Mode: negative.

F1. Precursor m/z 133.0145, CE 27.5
69.043:3 69.047:2 71.014:80[C3H3O2-] 72.993:23[C2HO3-] 77.040:3 89.025:8[C3H5O3-] 95.050:4 105.035:8 107.036:3 115.004:100[C4H3O4-] 116.007:5 133.015:18[C4H5O5- precursor]
Annotation?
The ion is C4H5O5-. Estimated probability 1.00.

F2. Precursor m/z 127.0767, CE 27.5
55.019:10[C3H3O-] 59.014:25[C2H3O2-] 71.014:9[C3H3O2-] 77.883:5 83.014:6[C4H3O2-] 109.066:15[C7H9O-] 127.077:100[C7H11O2- precursor]
Best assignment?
Ion C7H11O2-, likely [M-H]- of C7H12O2; structure open. Likely class: Fatty Acyls. Estimated probability 0.96.
Structure candidates for C7H12O2 [M-H]-, most likely first: delta-heptenoic acid, CC=CCCCC(=O)O: 46%; 5-methyl-5-hexenoic acid, C=C(C)CCCC(=O)O: 16%; none of these: 38%

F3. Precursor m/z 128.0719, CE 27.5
55.019:1[C3H3O-] 57.034:2[C3H5O-] 67.019:5[C4H3O-] 68.998:2[C3HO2-] 71.014:1[C3H3O2-] 73.030:1[C3H5O2-] 82.066:1[C5H8N-] 83.014:1[C4H3O2-] 85.030:1[C4H5O2-] 85.041:2 128.072:100[C6H10NO2- precursor]
What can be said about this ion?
The ion is C6H10NO2-. Estimated probability 0.99.

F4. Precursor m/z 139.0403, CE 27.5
69.035:7 70.082:3 83.050:4[C5H7O-] 93.035:3[C6H5O-] 95.050:5[C6H7O-] 96.022:4 97.030:16[C5H5O2-] 111.009:5 111.045:40[C6H7O2-] 121.030:3[C7H5O2-] 124.017:100[C6H4O3-•] 125.020:6 137.025:3 139.040:31[C7H7O3- precursor]
What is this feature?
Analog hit: 3-methylcatechol | Cc1cccc(O)c1O | [M-H]- | delta +15.9949 | +O. That gives C7H8O3 ([M-H]-). The scaffold is a hypothesis. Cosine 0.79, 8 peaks.

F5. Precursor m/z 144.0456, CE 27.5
116.051:2[C8H6N-] 126.035:2 142.030:1 144.046:100[C9H6NO- precursor]
What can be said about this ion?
Ion C9H6NO-, likely [M-H]- of C9H7NO; structure open. Likely class: Indoles and derivatives. Estimated probability 0.99.

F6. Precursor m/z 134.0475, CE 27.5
65.014:1 68.025:1 92.026:10[C4H2N3-] 107.036:39[C4H3N4-] 108.040:1 134.047:100[C5H4N5- precursor]
What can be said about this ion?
C5H5N5, seen as [M-H]-; assigned to Adenine, Nc1nc[nH]c2ncnc1-2. Estimated probability 0.95.
Structure candidates for C5H5N5 [M-H]-, most likely first: Adenine, Nc1nc[nH]c2ncnc1-2: 95%; none of these: 5%

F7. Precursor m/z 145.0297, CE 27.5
99.009:2 117.035:100[C8H5O-] 118.038:7 145.030:37[C9H5O2- precursor]
Annotation?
Ion C9H5O2-, likely [M-H]- of C9H6O2; structure open. Estimated probability 0.98.
Structure candidates for C9H6O2 [M-H]-, most likely first: 4-hydroxyinden-1-one, O=C1C=Cc2c(O)cccc21: 18%; 2-hydroxyinden-1-one, O=C1C(O)=Cc2ccccc21: 10%; Coumarin, O=c1ccc2ccccc2o1: 8%; none of these: 64%

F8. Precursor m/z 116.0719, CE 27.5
73.030:100[C3H5O2-] 99.009:8 99.926:21 116.072:95[C5H10NO2- precursor]
Identity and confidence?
Ion C5H10NO2-, likely [M-H]- of C5H11NO2; structure open. Estimated probability 0.93.
Structure candidates for C5H11NO2 [M-H]-, most likely first: VALINE, CC(C)C(N)C(=O)O: 10%; none of these: 90%

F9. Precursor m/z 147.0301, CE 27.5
57.034:27[C3H5O-] 59.014:17[C2H3O2- acetate or sugar cross-ring ion] 61.004:12 69.095:11 71.014:13 71.050:6 72.993:6 85.030:78[C4H5O2-] 87.009:100[C3H3O3-] 101.024:7[C4H5O3-] 101.061:5 103.040:9[C4H7O3-] 129.019:13[C5H5O4-] 147.030:23[C5H7O5- precursor]
Annotation?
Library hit: Citramalic acid; C5H8O5; [M-H]-; CC(O)(CC(=O)O)C(=O)O. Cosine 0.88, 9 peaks.

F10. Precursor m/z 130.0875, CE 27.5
57.034:1[C3H5O-] 71.032:1 88.040:1[C3H6NO2-] 130.087:100[C6H12NO2- precursor]
What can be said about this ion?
The ion is C6H12NO2-. Estimated probability 0.99.

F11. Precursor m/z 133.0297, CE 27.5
65.003:4[C4HO-] 71.014:15 72.993:5 77.040:30[C6H5-] 78.043:2 89.040:10[C7H5-] 95.050:38 96.054:2 105.035:96[C7H5O-] 106.038:6 115.004:18 123.046:6 133.030:100[C8H5O2- precursor]
Annotation?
Ion C8H5O2-, likely [M-H]- of C8H6O2; structure open. Estimated probability 0.96.
Structure candidates for C8H6O2 [M-H]-, most likely first: 2-hydroxybicyclo[4.2.0]octa-1(6),2,4-trien-7-one, O=C1Cc2c(O)cccc21: 7%; Benzofuran-5-ol, Oc1ccc2occc2c1: 4%; none of these: 89%

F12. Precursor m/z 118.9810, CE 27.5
59.014:23[C2H3O2-] 61.988:10 74.991:100[C2H3OS-] 101.924:22 101.930:13 118.981:36[C3H3O3S- precursor]
What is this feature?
The ion is C3H3O3S-. Estimated probability 1.00.

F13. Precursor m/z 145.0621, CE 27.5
58.030:15[C2H4NO-] 72.009:8[C2H2NO2-] 74.025:32[C2H4NO2-] 82.030:16[C4H4NO-] 84.046:61[C4H6NO-] 86.025:11[C3H4NO2-] 99.082:24 101.072:25[C4H9N2O-] 102.056:9[C4H8NO2-] 109.041:56[C5H5N2O-] 125.036:16 127.052:100[C5H7N2O2-] 128.036:46[C5H6NO3-] 145.062:52[C5H9N2O3- precursor]
Annotation?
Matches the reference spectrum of Glutamine. Formula C5H10N2O3, ion [M-H]-, structure N=C(O)CCC(N)C(=O)O. Alternative with the same formula: Ala-gly (CC(N)C(=O)NCC(=O)O).

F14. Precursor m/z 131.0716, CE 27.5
69.035:2 85.066:100[C5H9O-] 86.069:5 131.072:36[C6H11O3- precursor]
Which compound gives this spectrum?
The ion is C6H11O3-. Estimated probability 1.00.

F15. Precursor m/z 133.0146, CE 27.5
59.014:2 65.003:2 71.014:80[C3H3O2-] 72.993:21[C2HO3-] 77.040:15 89.025:8[C3H5O3-] 89.040:4 95.050:18 105.035:40 106.038:3 115.004:100[C4H3O4-] 116.007:4 123.045:2 133.015:20[C4H5O5- precursor]
What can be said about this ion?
The ion is C4H5O5-. Estimated probability 1.00.

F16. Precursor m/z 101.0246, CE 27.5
55.019:7[C3H3O-] 57.035:89[C3H5O-] 58.038:3 59.014:7[C2H3O2-] 71.014:2 73.029:18[C3H5O2-] 81.979:2 83.014:11[C4H3O2-] 101.024:100[C4H5O3- precursor]
Best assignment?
The ion is C4H5O3-. Estimated probability 1.00.

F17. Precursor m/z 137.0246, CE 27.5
93.035:100[C6H5O-] 94.038:5 137.025:15[C7H5O3- precursor]
Best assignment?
Ion C7H5O3-, likely [M-H]- of C7H6O3; structure open. Estimated probability 0.99.
Structure candidates for C7H6O3 [M-H]-, most likely first: Salicylic acid, O=C(O)c1ccccc1O: 43%; 4-oxocyclohexa-2,5-diene-1-carboxylic acid, O=C1C=CC(C(=O)O)C=C1: 12%; O=C(O)C1=CC(=CO)C=C1: 8%; 3-hydroxybenzoic acid, O=C(O)c1cccc(O)c1: 7%; none of these: 30%

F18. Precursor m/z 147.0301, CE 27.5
57.034:27[C3H5O-] 59.014:17[C2H3O2- acetate or sugar cross-ring ion] 61.004:12 69.095:11 71.014:13 71.050:6 72.993:6 85.030:78[C4H5O2-] 87.009:100[C3H3O3-] 101.024:7[C4H5O3-] 101.061:5 103.040:9[C4H7O3-] 129.019:13[C5H5O4-] 147.030:23[C5H7O5- precursor]
Best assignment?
[M-H]- of Citramalic acid (C5H8O5); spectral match. O=C(O)CC(C)(O)C(=O)O. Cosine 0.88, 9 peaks.

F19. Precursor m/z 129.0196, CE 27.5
55.019:10[C3H3O-] 59.014:36[C2H3O2-] 67.019:9[C4H3O-] 68.998:35[C3HO2-] 71.014:31[C3H3O2-] 72.993:19[C2HO3-] 73.030:100[C3H5O2-] 83.014:28[C4H3O2-] 85.030:12[C4H5O2-] 87.009:82[C3H3O3-] 99.009:7[C4H3O3-] 101.024:22[C4H5O3-] 111.009:55[C5H3O3-] 129.020:35[C5H5O4- precursor]
Which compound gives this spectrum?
The ion is C5H5O4-. Estimated probability 1.00.

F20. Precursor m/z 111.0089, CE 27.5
67.019:97[C4H3O-] 68.022:4 78.959:48 111.009:100[C5H3O3- precursor]
Best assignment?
Ion C5H3O3-, likely [M-H]- of C5H4O3; structure open. Estimated probability 0.98.
Structure candidates for C5H4O3 [M-H]-, most likely first: O=C1C=CC(=CO)O1 (in silico): 14%; 3-hydroxy-2H-pyran-2-one, O=c1occcc1O: 8%; Citraconic anhydride, CC1=CC(=O)OC1=O: 5%; none of these: 73%

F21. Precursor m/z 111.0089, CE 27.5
55.019:4[C3H3O-] 67.019:85[C4H3O-] 68.022:2 78.959:74 83.014:11[C4H3O2-] 111.009:100[C5H3O3- precursor]
Annotation?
Ion C5H3O3-, likely [M-H]- of C5H4O3; structure open. Estimated probability 0.99.
Structure candidates for C5H4O3 [M-H]-, most likely first: O=C1C=CC(=CO)O1 (in silico): 14%; 3-hydroxy-2H-pyran-2-one, O=c1occcc1O: 8%; Citraconic anhydride, CC1=CC(=O)OC1=O: 5%; none of these: 73%

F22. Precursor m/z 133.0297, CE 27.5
65.003:5[C4HO-] 71.014:17 72.993:5 77.040:25[C6H5-] 89.040:7[C7H5-] 95.050:32 105.035:70[C7H5O-] 106.038:5 107.036:4 115.004:19 123.046:5 133.030:100[C8H5O2- precursor]
Identity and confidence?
Ion C8H5O2-, likely [M-H]- of C8H6O2; structure open. Estimated probability 0.99.
Structure candidates for C8H6O2 [M-H]-, most likely first: 2-hydroxybicyclo[4.2.0]octa-1(6),2,4-trien-7-one, O=C1Cc2c(O)cccc21: 9%; Benzofuran-5-ol, Oc1ccc2occc2c1: 3%; none of these: 88%

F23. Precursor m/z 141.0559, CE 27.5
59.014:100[C2H3O2-] 65.040:12[C5H5-] 67.019:3 68.998:19[C3HO2-] 69.035:4[C4H5O-] 71.014:2 81.035:45[C5H5O-] 82.038:3 85.030:5[C4H5O2-] 95.014:2 99.926:3 109.030:33[C6H5O2-] 110.033:2 114.056:2
Annotation?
The ion is C7H9O3-. Estimated probability 0.99.

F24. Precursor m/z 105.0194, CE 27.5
59.014:33[C2H3O2-] 72.993:56[C2HO3-] 75.009:58[C2H3O3-] 105.019:100[C3H5O4- precursor]
What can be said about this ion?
The ion is C3H5O4-. Estimated probability 1.00.

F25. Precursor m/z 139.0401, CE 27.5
65.040:8[C5H5-] 67.019:4[C4H3O-] 80.027:8 83.050:9[C5H7O-] 93.035:100[C6H5O-] 94.038:7 95.050:7[C6H7O-] 97.030:4 111.009:5[C5H3O3-] 111.045:19[C6H7O2-] 121.030:81[C7H5O2-] 122.033:5 124.016:3 139.040:44[C7H7O3- precursor]
Best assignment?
The ion is C7H7O3-. Likely class: Phenols. Estimated probability 1.00.

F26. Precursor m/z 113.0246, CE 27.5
55.019:14[C3H3O-] 57.035:35[C3H5O-] 68.996:18 69.035:9[C4H5O-] 71.014:7[C3H3O2-] 72.009:10 83.901:4 84.022:24 85.030:100[C4H5O2-] 86.024:4 113.025:26[C5H5O3- precursor]
Identity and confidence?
Ion C5H5O3-, likely [M-H]- of C5H6O3; structure open. Estimated probability 0.96.
Structure candidates for C5H6O3 [M-H]-, most likely first: CC1=C(O)C(=O)CO1: 37%; 2-hydroxypent-2-enedial, O=CCC=C(O)C=O: 12%; 2-hydroxy-5-methylfuran-3-one, CC1=CC(=O)C(O)O1: 4%; none of these: 47%

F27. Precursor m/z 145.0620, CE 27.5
58.030:19[C2H4NO-] 67.030:8[C3H3N2-] 72.009:8[C2H2NO2-] 74.025:33[C2H4NO2-] 82.030:10[C4H4NO-] 84.046:50[C4H6NO-] 86.025:9[C3H4NO2-] 101.072:17[C4H9N2O-] 102.056:14[C4H8NO2-] 109.041:52[C5H5N2O-] 125.036:10 127.051:100[C5H7N2O2-] 128.036:39[C5H6NO3-] 145.062:47[C5H9N2O3- precursor]
Best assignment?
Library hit: Glutamine; C5H10N2O3; [M-H]-; N=C(O)CCC(N)C(=O)O. The spectrum does not separate it from Ala-gly (CC(N)C(=O)NCC(=O)O).

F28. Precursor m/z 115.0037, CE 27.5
71.014:100[C3H3O2-] 72.017:3 72.993:3 115.004:3[C4H3O4- precursor]
Annotation?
Ion C4H3O4-, likely [M-H]- of C4H4O4; structure open. Estimated probability 0.96.
Structure candidates for C4H4O4 [M-H]-, most likely first: Fumaric acid, O=C(O)C=CC(=O)O: 22%; 3-hydroxy-4-oxobut-2-enoic acid, O=CC(O)=CC(=O)O: 5%; none of these: 73%

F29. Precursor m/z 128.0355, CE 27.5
57.034:1[C3H5O-] 82.030:3[C4H4NO-] 85.030:10[C4H5O2-] 120.895:1 128.036:100[C5H6NO3- precursor]
Which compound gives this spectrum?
The ion is C5H6NO3-. Estimated probability 1.00.

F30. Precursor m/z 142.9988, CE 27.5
53.003:28[C3HO-] 59.014:21[C2H3O2-] 68.998:9[C3HO2-] 71.014:54[C3H3O2-] 80.998:9[C4HO2-] 87.009:16[C3H3O3-] 96.993:35[C4HO3-] 99.020:6 102.056:9 112.988:43[C4HO4-] 115.004:8[C4H3O4-] 124.988:87 140.983:16 142.999:100[C5H3O5- precursor]
What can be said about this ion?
The ion is C5H3O5-. Estimated probability 0.99.

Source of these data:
Organism listed for the study: Leonurus japonicus
Instrument: Q Exactive
Study: Reference metabolome of Leonurus japonicus, several tissues, redundant spectra removed
